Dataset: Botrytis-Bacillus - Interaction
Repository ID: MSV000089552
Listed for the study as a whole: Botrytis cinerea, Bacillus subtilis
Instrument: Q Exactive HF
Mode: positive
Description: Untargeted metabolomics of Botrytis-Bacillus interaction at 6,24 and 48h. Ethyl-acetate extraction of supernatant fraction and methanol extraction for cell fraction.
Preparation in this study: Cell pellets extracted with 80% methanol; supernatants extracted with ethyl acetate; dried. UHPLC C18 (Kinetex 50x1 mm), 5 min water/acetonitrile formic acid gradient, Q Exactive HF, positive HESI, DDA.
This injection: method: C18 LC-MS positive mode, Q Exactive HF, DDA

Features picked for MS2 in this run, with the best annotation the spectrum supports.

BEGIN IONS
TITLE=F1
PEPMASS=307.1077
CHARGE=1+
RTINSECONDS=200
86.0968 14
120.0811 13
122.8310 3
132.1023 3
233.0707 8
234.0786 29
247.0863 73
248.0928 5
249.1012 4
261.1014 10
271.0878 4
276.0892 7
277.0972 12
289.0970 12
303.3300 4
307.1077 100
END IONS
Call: Likely formula C18H14N2O3 ([M+H]+, ion C18H15N2O3+).
Peak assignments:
- 120.0811 = C8H10N+ loss of C10H5NO3
- 233.0707 = C15H9N2O+ loss of C3H6O2
- 234.0786 = C15H10N2O+•
- 247.0863 = C16H11N2O+ loss of C2H4O2
- 271.0878 = C18H11N2O+ loss of 2 H2O
- 277.0972 = C17H13N2O2+ loss of CH2O
- 289.0970 = C18H13N2O2+ loss of H2O
- 307.1077 = C18H15N2O3+ precursor

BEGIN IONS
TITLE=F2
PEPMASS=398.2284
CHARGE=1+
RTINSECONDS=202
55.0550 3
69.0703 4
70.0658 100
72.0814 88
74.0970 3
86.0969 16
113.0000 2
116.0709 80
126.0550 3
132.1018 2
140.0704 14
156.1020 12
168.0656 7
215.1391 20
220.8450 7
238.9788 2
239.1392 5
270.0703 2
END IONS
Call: Likely formula C19H31N3O6 ([M+H]+, ion C19H32N3O6+).
Peak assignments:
- 70.0658 = C4H8N+
- 72.0814 = C4H10N+
- 86.0969 = C5H12N+
- 116.0709 = C5H10NO2+
- 140.0704 = C7H10NO2+
- 156.1020 = C8H14NO2+
- 168.0656 = C8H10NO3+
- 215.1391 = C10H19N2O3+ loss of C9H13NO3
- 239.1392 = C12H19N2O3+ loss of C7H13NO3

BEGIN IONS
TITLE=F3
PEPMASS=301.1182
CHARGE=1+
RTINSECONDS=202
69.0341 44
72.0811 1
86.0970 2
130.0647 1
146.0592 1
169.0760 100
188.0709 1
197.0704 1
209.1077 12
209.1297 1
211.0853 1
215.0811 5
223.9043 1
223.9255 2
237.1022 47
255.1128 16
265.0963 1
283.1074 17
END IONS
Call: Likely formula C16H16N2O4 ([M+H]+, ion C16H17N2O4+).
Peak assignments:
- 69.0341 = C4H5O+
- 169.0760 = C11H9N2+ loss of C5H8O4
- 209.1077 = C14H13N2+ loss of C2H4O4
- 215.0811 = C12H11N2O2+ loss of C4H6O2
- 237.1022 = C15H13N2O+ loss of CH2O2 + H2O
- 255.1128 = C15H15N2O2+ loss of CH2O2

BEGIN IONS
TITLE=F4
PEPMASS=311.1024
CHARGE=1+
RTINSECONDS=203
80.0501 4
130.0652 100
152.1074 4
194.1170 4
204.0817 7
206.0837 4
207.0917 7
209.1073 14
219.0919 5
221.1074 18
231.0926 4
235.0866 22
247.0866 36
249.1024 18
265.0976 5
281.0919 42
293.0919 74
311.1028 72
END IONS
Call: Likely formula C17H14N2O4 ([M+H]+, ion C17H15N2O4+).
Peak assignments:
- 80.0501 = C5H6N+
- 130.0652 = C9H8N+ loss of C8H7NO4
- 204.0817 = C15H10N+ loss of C2H5NO4
- 207.0917 = C14H11N2+ loss of C3H4O4
- 209.1073 = C14H13N2+ loss of C3H2O4
- 219.0919 = C15H11N2+ loss of C2H4O4
- 221.1074 = C15H13N2+ loss of C2H2O4
- 231.0926 = C16H11N2+ loss of CH4O4
- 235.0866 = C15H11N2O+ loss of C2H4O3
- 247.0866 = C16H11N2O+ loss of CH2O2 + H2O
- 249.1024 = C16H13N2O+ loss of CH2O3
- 265.0976 = C16H13N2O2+ loss of CH2O2
- 281.0919 = C16H13N2O3+ loss of CH2O
- 293.0919 = C17H13N2O3+ loss of H2O
- 311.1028 = C17H15N2O4+ precursor

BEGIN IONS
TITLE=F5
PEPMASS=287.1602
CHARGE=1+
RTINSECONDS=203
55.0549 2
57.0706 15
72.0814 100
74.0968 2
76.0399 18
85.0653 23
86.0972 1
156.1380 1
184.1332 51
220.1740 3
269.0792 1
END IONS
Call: Likely formula C13H22N2O5 ([M+H]+, ion C13H23N2O5+).
Peak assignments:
- 57.0706 = C4H9+
- 72.0814 = C4H10N+
- 76.0399 = C2H6NO2+
- 85.0653 = C5H9O+
- 184.1332 = C10H18NO2+ loss of C3H5NO3

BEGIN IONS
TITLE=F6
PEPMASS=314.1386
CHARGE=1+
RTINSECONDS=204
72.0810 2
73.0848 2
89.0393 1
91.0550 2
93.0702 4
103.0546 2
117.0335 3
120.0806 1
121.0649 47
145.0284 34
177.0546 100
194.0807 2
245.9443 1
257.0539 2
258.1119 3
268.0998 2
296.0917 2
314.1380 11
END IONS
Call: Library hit: feruloyltyramine; C18H19NO4; [M+H]+; COc1cc(C=CC(=O)NCCc2ccc(O)cc2)ccc1O. Regioisomers cannot be ruled out by MS2.
Peak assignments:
- 91.0550 = C7H7+ benzyl/tropylium
- 93.0702 = C7H9+
- 103.0546 = C8H7+
- 117.0335 = C8H5O+ loss of C10H15NO3
- 121.0649 = C8H9O+ (piece *CCc1ccc(O)cc1)
- 145.0284 = C9H5O2+ loss of C9H15NO2
- 177.0546 = C10H9O3+ feruloyl acylium
- 194.0807 = C10H12NO3+ (piece *NC(=O)C=Cc1ccc(O)c(OC)c1)
- 314.1380 = C18H20NO4+ precursor

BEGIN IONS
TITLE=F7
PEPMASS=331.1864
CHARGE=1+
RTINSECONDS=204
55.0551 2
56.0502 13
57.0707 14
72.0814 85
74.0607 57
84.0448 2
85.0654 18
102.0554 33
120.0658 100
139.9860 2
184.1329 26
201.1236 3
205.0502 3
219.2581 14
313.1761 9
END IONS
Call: Likely formula C15H26N2O6 ([M+H]+, ion C15H27N2O6+). Likely class: Carboxylic acids and derivatives.
Peak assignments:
- 56.0502 = C3H6N+
- 57.0707 = C4H9+
- 72.0814 = C4H10N+
- 74.0607 = C3H8NO+
- 85.0654 = C5H9O+
- 102.0554 = C4H8NO2+
- 120.0658 = C4H10NO3+
- 184.1329 = C10H18NO2+ loss of C5H9NO4
- 313.1761 = C15H25N2O5+ loss of H2O

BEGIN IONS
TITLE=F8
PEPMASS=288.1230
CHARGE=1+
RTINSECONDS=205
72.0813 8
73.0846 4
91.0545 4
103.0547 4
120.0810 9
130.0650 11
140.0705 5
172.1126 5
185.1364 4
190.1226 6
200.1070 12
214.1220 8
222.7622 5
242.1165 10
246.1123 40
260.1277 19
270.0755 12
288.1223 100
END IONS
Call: The ion is C16H18NO4+.
Peak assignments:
- 72.0813 = C4H10N+
- 91.0545 = C7H7+ loss of C9H11NO4
- 103.0547 = C8H7+ loss of C8H11NO4
- 120.0810 = C8H10N+ loss of C8H8O4
- 130.0650 = C9H8N+ loss of C7H10O4
- 140.0705 = C7H10NO2+ loss of C9H8O2
- 172.1126 = C12H14N+ loss of C4H4O4
- 190.1226 = C12H16NO+ loss of C4H2O3
- 200.1070 = C13H14NO+ loss of C3H4O3
- 246.1123 = C14H16NO3+ loss of C2H2O
- 288.1223 = C16H18NO4+ precursor

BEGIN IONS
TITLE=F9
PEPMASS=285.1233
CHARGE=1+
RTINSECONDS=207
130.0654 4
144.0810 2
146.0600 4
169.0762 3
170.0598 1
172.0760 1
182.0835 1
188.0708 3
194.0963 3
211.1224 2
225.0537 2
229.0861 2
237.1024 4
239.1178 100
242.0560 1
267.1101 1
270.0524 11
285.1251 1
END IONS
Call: Likely formula C16H16N2O3 ([M+H]+, ion C16H17N2O3+).
Peak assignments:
- 239.1178 = C15H15N2O+ loss of CH2O2
- 285.1251 = C16H17N2O3+ precursor
Candidates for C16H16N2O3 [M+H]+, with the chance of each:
- 3-(1H-indol-3-yl)-2-(pent-4-ynoylamino)propanoic acid, C#CCCC(=O)NC(Cc1c[nH]c2ccccc12)C(=O)O 44%
- CC12CCC(=O)N1C(C(=O)O)Cc1c2[nH]c2ccccc12 5%
- other 51%

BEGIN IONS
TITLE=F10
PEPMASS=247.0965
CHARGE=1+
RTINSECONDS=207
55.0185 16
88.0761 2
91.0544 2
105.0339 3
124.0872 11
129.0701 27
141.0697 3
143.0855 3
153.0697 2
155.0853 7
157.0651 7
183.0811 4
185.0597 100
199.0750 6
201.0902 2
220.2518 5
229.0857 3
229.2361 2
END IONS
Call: The ion is C14H15O4+.
Peak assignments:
- 55.0185 = C3H3O+ loss of C11H12O3
- 129.0701 = C10H9+ loss of C4H6O4
- 155.0853 = C12H11+ loss of C2H4O4
- 157.0651 = C11H9O+ loss of C3H6O3
- 183.0811 = C13H11O+ loss of CH2O2 + H2O
- 185.0597 = C12H9O2+ loss of C2H6O2
- 199.0750 = C13H11O2+ loss of CH4O2

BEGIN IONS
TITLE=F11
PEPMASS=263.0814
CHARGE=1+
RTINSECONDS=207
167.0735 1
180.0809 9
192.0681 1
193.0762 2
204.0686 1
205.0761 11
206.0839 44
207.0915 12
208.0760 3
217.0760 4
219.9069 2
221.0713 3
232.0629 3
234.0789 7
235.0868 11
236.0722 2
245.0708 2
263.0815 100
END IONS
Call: The ion is C16H11N2O2+.
Peak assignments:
- 180.0809 = C13H10N+ loss of C3HNO2
- 205.0761 = C14H9N2+ loss of C2H2O2
- 206.0839 = C14H10N2+•
- 207.0915 = C14H11N2+ loss of C2O2
- 208.0760 = C14H10NO+ loss of C2HNO
- 217.0760 = C15H9N2+ loss of CH2O2
- 221.0713 = C14H9N2O+ loss of C2H2O
- 234.0789 = C15H10N2O+•
- 235.0868 = C15H11N2O+ loss of CO
- 245.0708 = C16H9N2O+ loss of H2O
- 263.0815 = C16H11N2O2+ precursor

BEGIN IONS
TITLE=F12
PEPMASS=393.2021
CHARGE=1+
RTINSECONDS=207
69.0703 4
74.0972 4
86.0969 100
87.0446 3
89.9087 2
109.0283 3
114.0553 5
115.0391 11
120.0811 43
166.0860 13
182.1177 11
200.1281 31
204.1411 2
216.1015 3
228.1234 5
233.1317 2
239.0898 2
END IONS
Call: Likely formula C20H28N2O6 ([M+H]+, ion C20H29N2O6+).
Peak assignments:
- 86.0969 = C5H12N+
- 114.0553 = C5H8NO2+
- 115.0391 = C5H7O3+
- 120.0811 = C8H10N+
- 166.0860 = C9H12NO2+
- 182.1177 = C10H16NO2+
- 200.1281 = C10H18NO3+ loss of C10H11NO3
- 228.1234 = C11H18NO4+ loss of C9H11NO2

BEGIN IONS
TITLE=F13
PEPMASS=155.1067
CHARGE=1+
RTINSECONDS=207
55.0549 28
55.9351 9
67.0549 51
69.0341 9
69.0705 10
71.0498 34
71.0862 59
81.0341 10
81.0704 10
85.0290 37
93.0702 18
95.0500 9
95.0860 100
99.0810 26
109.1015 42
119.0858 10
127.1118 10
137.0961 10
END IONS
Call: The ion is C9H15O2+.
Peak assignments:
- 55.0549 = C4H7+ loss of C5H8O2
- 67.0549 = C5H7+ loss of C4H8O2
- 69.0341 = C4H5O+ loss of C5H10O
- 69.0705 = C5H9+ loss of C4H6O2
- 71.0498 = C4H7O+ loss of C5H8O
- 71.0862 = C5H11+ loss of C4H4O2
- 81.0341 = C5H5O+ loss of C4H10O
- 81.0704 = C6H9+ loss of C3H6O2
- 85.0290 = C4H5O2+ loss of C5H10
- 93.0702 = C7H9+ loss of C2H6O2
- 95.0500 = C6H7O+ loss of C3H8O
- 95.0860 = C7H11+ loss of C2H4O2
- 99.0810 = C6H11O+ loss of C3H4O
- 109.1015 = C8H13+ loss of CH2O2
- 119.0858 = C9H11+ loss of 2 H2O
- 127.1118 = C8H15O+ loss of CO
- 137.0961 = C9H13O+ loss of H2O
Candidates, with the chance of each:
- 5-pentyl-3H-furan-2-one, CCCCCC1=CCC(=O)O1 as [M+H]+ 10%
- 4-oxononanoic acid, CCCCCC(=O)CCC(=O)O as [M+H-H2O]+ 6%
- other 84%

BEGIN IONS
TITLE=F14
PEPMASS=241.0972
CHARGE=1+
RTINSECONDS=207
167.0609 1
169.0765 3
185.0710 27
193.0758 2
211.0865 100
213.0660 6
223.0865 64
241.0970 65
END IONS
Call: Likely formula C14H12N2O2 ([M+H]+, ion C14H13N2O2+).
Peak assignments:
- 185.0710 = C11H9N2O+ loss of C3H4O
- 211.0865 = C13H11N2O+ loss of CH2O
- 213.0660 = C12H9N2O2+ loss of C2H4
- 223.0865 = C14H11N2O+ loss of H2O
- 241.0970 = C14H13N2O2+ precursor
Candidates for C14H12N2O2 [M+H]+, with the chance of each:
- 3-hydroxy-1-(9H-pyrido[3,4-b]indol-1-yl)propan-1-one, O=C(CCO)c1nccc2c1[nH]c1ccccc12 (in silico) 21%
- other 79%

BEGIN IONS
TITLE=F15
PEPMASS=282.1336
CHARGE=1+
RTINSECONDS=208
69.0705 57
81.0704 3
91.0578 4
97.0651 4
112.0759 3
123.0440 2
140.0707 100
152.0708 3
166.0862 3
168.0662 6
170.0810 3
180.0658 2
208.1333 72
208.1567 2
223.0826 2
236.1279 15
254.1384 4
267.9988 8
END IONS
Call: Likely formula C14H19NO5 ([M+H]+, ion C14H20NO5+).
Peak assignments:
- 69.0705 = C5H9+
- 140.0707 = C7H10NO2+ loss of C7H10O3
- 168.0662 = C8H10NO3+ loss of C6H10O2
- 208.1333 = C12H18NO2+ loss of C2H2O3
- 236.1279 = C13H18NO3+ loss of CH2O2
- 254.1384 = C13H20NO4+ loss of CO
Candidates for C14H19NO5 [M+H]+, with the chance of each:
- CCC(C)C(C(=O)O)N1C(=O)C2C3CCC(O3)C2C1=O 18%
- CC(C)CC(C(=O)O)N1C(=O)C2C3CCC(O3)C2C1=O 6%
- other 76%

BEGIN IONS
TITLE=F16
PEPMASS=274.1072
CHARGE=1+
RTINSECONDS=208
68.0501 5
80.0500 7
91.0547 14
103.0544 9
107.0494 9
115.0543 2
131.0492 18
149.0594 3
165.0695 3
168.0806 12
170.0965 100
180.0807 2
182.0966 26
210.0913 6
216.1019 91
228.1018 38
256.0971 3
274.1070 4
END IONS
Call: Likely formula C15H15NO4 ([M+H]+, ion C15H16NO4+).
Peak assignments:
- 68.0501 = C4H6N+
- 80.0500 = C5H6N+ loss of C10H10O4
- 91.0547 = C7H7+ loss of C8H9NO4
- 103.0544 = C8H7+ loss of C7H9NO4
- 107.0494 = C7H7O+ loss of C8H9NO3
- 131.0492 = C9H7O+ loss of C6H9NO3
- 168.0806 = C12H10N+ loss of C3H6O4
- 170.0965 = C12H12N+ loss of C3H4O4
- 182.0966 = C13H12N+ loss of C2H4O4
- 210.0913 = C14H12NO+ loss of CH2O2 + H2O
- 216.1019 = C13H14NO2+ loss of C2H2O2
- 228.1018 = C14H14NO2+ loss of CH2O2
- 274.1070 = C15H16NO4+ precursor
Candidates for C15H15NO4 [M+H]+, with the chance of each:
- O=C(CO)c1cccn1C(Cc1ccccc1)C(=O)O (in silico) 13%
- other 87%

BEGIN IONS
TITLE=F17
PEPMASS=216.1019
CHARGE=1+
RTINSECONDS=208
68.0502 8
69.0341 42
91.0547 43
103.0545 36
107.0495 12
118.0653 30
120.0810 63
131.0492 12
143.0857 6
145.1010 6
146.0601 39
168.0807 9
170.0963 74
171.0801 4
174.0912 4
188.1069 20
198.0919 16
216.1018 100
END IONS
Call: The ion is C13H14NO2+. May be an in-source fragment of F16.
Peak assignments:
- 68.0502 = C4H6N+ loss of C9H8O2
- 69.0341 = C4H5O+ loss of C9H9NO
- 91.0547 = C7H7+ loss of C6H7NO2
- 103.0545 = C8H7+ loss of C5H7NO2
- 107.0495 = C7H7O+ loss of C6H7NO
- 118.0653 = C8H8N+ loss of C5H6O2
- 120.0810 = C8H10N+ loss of C5H4O2
- 131.0492 = C9H7O+ loss of C4H7NO
- 143.0857 = C11H11+ loss of C2H3NO2
- 145.1010 = C11H13+ loss of C2HNO2
- 146.0601 = C9H8NO+ loss of C4H6O
- 168.0807 = C12H10N+ loss of CH4O2
- 170.0963 = C12H12N+ loss of CH2O2
- 171.0801 = C12H11O+ loss of CH3NO
- 174.0912 = C11H12NO+ loss of C2H2O
- 188.1069 = C12H14NO+ loss of CO
- 198.0919 = C13H12NO+ loss of H2O
- 216.1018 = C13H14NO2+ precursor

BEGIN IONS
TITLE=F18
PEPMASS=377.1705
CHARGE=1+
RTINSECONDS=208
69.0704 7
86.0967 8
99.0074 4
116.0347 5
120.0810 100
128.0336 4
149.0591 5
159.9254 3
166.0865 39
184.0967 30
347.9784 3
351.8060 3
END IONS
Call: Likely formula C19H24N2O6 ([M+H]+, ion C19H25N2O6+). Likely class: Carboxylic acids and derivatives.
Peak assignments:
- 69.0704 = C5H9+
- 86.0967 = C5H12N+
- 116.0347 = C4H6NO3+
- 120.0810 = C8H10N+
- 128.0336 = C5H6NO3+
- 149.0591 = C9H9O2+
- 166.0865 = C9H12NO2+
- 184.0967 = C9H14NO3+ loss of C10H11NO3
Candidates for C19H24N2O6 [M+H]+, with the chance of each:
- CCC(C)C(NC(=O)C=CC(=O)O)C(=O)NC(Cc1ccccc1)C(=O)O (in silico) 10%
- other 90%

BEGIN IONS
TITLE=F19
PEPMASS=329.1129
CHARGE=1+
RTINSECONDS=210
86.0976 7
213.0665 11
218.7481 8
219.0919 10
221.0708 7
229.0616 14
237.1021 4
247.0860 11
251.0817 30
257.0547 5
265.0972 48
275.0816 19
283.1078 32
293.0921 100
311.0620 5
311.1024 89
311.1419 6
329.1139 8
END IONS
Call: Likely formula C17H16N2O5 ([M+H]+, ion C17H17N2O5+). Likely class: Harmala alkaloids.
Peak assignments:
- 213.0665 = C12H9N2O2+ loss of C5H8O3
- 219.0919 = C15H11N2+ loss of C2H6O5
- 221.0708 = C14H9N2O+ loss of C3H8O4
- 229.0616 = C12H9N2O3+ loss of C5H8O2
- 237.1021 = C15H13N2O+ loss of C2H4O4
- 251.0817 = C15H11N2O2+ loss of C2H6O3
- 265.0972 = C16H13N2O2+ loss of CH2O2 + H2O
- 275.0816 = C17H11N2O2+ loss of 3 H2O
- 283.1078 = C16H15N2O3+ loss of CH2O2
- 293.0921 = C17H13N2O3+ loss of 2 H2O
- 311.1024 = C17H15N2O4+ loss of H2O
- 329.1139 = C17H17N2O5+ precursor
Candidates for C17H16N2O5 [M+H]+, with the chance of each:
- O=C(O)c1cc2c([nH]c3ccccc32)c(C(=O)CCC(O)CO)n1 (in silico) 17%
- other 83%

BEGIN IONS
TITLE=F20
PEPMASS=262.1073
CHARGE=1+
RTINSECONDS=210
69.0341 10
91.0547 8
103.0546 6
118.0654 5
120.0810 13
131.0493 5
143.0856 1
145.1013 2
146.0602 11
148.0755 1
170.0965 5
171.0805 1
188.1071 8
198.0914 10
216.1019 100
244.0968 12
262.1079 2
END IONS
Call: The ion is C14H16NO4+.
Peak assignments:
- 69.0341 = C4H5O+ loss of C10H11NO3
- 91.0547 = C7H7+ loss of C7H9NO4
- 103.0546 = C8H7+ loss of C6H9NO4
- 118.0654 = C8H8N+ loss of C6H8O4
- 120.0810 = C8H10N+ loss of C6H6O4
- 131.0493 = C9H7O+ loss of C5H9NO3
- 146.0602 = C9H8NO+ loss of C5H8O3
- 170.0965 = C12H12N+ loss of C2H4O4
- 188.1071 = C12H14NO+ loss of C2H2O3
- 198.0914 = C13H12NO+ loss of CH2O2 + H2O
- 216.1019 = C13H14NO2+ loss of CH2O2
- 244.0968 = C14H14NO3+ loss of H2O
- 262.1079 = C14H16NO4+ precursor

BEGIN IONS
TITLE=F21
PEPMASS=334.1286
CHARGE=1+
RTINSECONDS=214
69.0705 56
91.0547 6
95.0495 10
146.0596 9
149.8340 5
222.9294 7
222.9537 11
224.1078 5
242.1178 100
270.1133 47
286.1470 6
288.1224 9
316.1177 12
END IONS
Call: Likely formula C17H19NO6 ([M+H]+, ion C17H20NO6+).
Peak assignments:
- 69.0705 = C5H9+
- 91.0547 = C7H7+
- 95.0495 = C6H7O+
- 146.0596 = C9H8NO+ loss of C8H12O5
- 224.1078 = C15H14NO+ loss of C2H6O5
- 242.1178 = C15H16NO2+ loss of C2H4O4
- 270.1133 = C16H16NO3+ loss of CH2O2 + H2O
- 316.1177 = C17H18NO5+ loss of H2O

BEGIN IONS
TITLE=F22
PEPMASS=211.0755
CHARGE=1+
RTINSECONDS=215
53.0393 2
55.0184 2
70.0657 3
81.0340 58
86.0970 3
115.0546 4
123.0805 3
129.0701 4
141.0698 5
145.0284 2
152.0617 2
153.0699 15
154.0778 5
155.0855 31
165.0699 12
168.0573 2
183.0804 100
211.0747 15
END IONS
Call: The ion is C14H11O2+.
Peak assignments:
- 81.0340 = C5H5O+ loss of C9H6O
- 115.0546 = C9H7+ loss of C5H4O2
- 141.0698 = C11H9+ loss of C3H2O2
- 153.0699 = C12H9+ loss of C2H2O2
- 155.0855 = C12H11+ loss of C2O2
- 165.0699 = C13H9+ loss of CH2O2
- 183.0804 = C13H11O+ loss of CO
- 211.0747 = C14H11O2+ precursor

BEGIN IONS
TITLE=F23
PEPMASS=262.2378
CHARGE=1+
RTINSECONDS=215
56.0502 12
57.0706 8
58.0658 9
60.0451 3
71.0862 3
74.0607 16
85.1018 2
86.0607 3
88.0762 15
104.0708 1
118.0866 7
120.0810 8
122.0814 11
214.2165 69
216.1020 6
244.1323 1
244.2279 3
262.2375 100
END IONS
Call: The ion is C14H32NO3+.
Peak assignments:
- 56.0502 = C3H6N+
- 57.0706 = C4H9+
- 58.0658 = C3H8N+
- 71.0862 = C5H11+ loss of C9H21NO3
- 74.0607 = C3H8NO+ loss of C11H24O2
- 86.0607 = C4H8NO+ loss of C10H24O2
- 88.0762 = C4H10NO+ loss of C10H22O2
- 118.0866 = C5H12NO2+ loss of C9H20O
- 122.0814 = C4H12NO3+ loss of C10H20
- 214.2165 = C13H28NO+ loss of CH4O2
- 244.2279 = C14H30NO2+ loss of H2O
- 262.2375 = C14H32NO3+ precursor

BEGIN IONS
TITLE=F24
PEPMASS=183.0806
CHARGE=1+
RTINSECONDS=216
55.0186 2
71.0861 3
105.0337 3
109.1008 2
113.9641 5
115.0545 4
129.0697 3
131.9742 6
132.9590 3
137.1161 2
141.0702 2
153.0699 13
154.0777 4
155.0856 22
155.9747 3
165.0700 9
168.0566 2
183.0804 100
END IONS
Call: The ion is C13H11O+.
Peak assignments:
- 55.0186 = C3H3O+ loss of C10H8
- 105.0337 = C7H5O+ loss of C6H6
- 115.0545 = C9H7+ loss of C4H4O
- 129.0697 = C10H9+ loss of C3H2O
- 141.0702 = C11H9+ loss of C2H2O
- 153.0699 = C12H9+ loss of CH2O
- 154.0777 = C12H10+•
- 155.0856 = C12H11+ loss of CO
- 165.0700 = C13H9+ loss of H2O
- 183.0804 = C13H11O+ precursor

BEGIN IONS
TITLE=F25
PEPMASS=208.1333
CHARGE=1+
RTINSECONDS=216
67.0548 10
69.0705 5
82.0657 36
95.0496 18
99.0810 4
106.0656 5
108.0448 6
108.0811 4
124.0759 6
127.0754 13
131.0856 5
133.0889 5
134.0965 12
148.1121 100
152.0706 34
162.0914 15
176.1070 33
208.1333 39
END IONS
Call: The ion is C12H18NO2+.
Peak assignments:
- 67.0548 = C5H7+ loss of C7H11NO2
- 69.0705 = C5H9+ loss of C7H9NO2
- 82.0657 = C5H8N+ loss of C7H10O2
- 95.0496 = C6H7O+ loss of C6H11NO
- 99.0810 = C6H11O+ loss of C6H7NO
- 106.0656 = C7H8N+ loss of C5H10O2
- 108.0448 = C6H6NO+ loss of C6H12O
- 124.0759 = C7H10NO+ loss of C5H8O
- 127.0754 = C7H11O2+ loss of C5H7N
- 131.0856 = C10H11+ loss of C2H7NO2
- 134.0965 = C9H12N+ loss of C3H6O2
- 148.1121 = C10H14N+ loss of C2H4O2
- 152.0706 = C8H10NO2+ loss of C4H8
- 162.0914 = C10H12NO+ loss of C2H6O
- 176.1070 = C11H14NO+ loss of CH4O
- 208.1333 = C12H18NO2+ precursor

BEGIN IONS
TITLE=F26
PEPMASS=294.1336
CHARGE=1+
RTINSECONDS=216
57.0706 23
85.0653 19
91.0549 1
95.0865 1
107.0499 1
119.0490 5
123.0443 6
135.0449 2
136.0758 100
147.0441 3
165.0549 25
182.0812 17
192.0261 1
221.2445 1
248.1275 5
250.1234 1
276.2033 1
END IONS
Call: Likely formula C15H19NO5 ([M+H]+, ion C15H20NO5+). Likely class: Carboxylic acids and derivatives.
Peak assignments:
- 57.0706 = C4H9+
- 85.0653 = C5H9O+
- 119.0490 = C8H7O+ loss of C7H13NO4
- 123.0443 = C7H7O2+ loss of C8H13NO3
- 136.0758 = C8H10NO+ loss of C7H10O4
- 165.0549 = C9H9O3+ loss of C6H11NO2
- 182.0812 = C9H12NO3+ loss of C6H8O2

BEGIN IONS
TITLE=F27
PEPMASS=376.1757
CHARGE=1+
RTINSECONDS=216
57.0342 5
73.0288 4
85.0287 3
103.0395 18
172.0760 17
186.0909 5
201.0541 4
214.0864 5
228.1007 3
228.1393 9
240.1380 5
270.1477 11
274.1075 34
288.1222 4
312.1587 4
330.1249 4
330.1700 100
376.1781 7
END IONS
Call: Likely formula C20H25NO6 ([M+H]+, ion C20H26NO6+).
Peak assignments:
- 57.0342 = C3H5O+
- 73.0288 = C3H5O2+
- 103.0395 = C4H7O3+
- 172.0760 = C11H10NO+
- 186.0909 = C12H12NO+ loss of C8H14O5
- 201.0541 = C12H9O3+ loss of C8H17NO3
- 214.0864 = C13H12NO2+ loss of C7H14O4
- 228.1393 = C15H18NO+ loss of C5H8O5
- 240.1380 = C16H18NO+ loss of C4H8O5
- 270.1477 = C14H22O5+•
- 274.1075 = C15H16NO4+ loss of C5H10O2
- 330.1700 = C19H24NO4+ loss of CH2O2
- 376.1781 = C20H26NO6+ precursor

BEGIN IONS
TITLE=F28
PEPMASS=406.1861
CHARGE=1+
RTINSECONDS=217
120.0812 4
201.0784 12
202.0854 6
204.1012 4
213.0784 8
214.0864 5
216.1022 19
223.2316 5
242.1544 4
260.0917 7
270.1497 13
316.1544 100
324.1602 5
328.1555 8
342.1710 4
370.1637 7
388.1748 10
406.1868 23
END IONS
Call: Likely formula C21H27NO7 ([M+H]+, ion C21H28NO7+).
Peak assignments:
- 120.0812 = C8H10N+
- 201.0784 = C12H11NO2+•
- 214.0864 = C13H12NO2+ loss of C8H16O5
- 216.1022 = C13H14NO2+ loss of C8H14O5
- 260.0917 = C14H14NO4+ loss of C7H14O3
- 270.1497 = C17H20NO2+ loss of C4H8O5
- 316.1544 = C18H22NO4+ loss of C3H6O3
- 324.1602 = C20H22NO3+ loss of CH6O4
- 328.1555 = C19H22NO4+ loss of C2H6O3
- 406.1868 = C21H28NO7+ precursor

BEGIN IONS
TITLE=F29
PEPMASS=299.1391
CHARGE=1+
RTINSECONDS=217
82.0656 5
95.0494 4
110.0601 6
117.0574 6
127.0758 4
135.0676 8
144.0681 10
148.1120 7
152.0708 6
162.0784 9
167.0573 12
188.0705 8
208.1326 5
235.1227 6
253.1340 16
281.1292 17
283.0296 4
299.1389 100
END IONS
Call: The ion is C17H19N2O3+.
Peak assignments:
- 82.0656 = C5H8N+
- 95.0494 = C6H7O+
- 110.0601 = C6H8NO+ loss of C11H11NO2
- 117.0574 = C8H7N+•
- 127.0758 = C7H11O2+ loss of C10H8N2O
- 135.0676 = C8H9NO+•
- 144.0681 = C9H8N2+•
- 148.1120 = C10H14N+ loss of C7H5NO3
- 152.0708 = C8H10NO2+ loss of C9H9NO
- 162.0784 = C9H10N2O+•
- 167.0573 = C8H9NO3+•
- 188.0705 = C11H10NO2+ loss of C6H9NO
- 235.1227 = C16H15N2+ loss of CH2O2 + H2O
- 253.1340 = C16H17N2O+ loss of CH2O2
- 281.1292 = C17H17N2O2+ loss of H2O
- 299.1389 = C17H19N2O3+ precursor
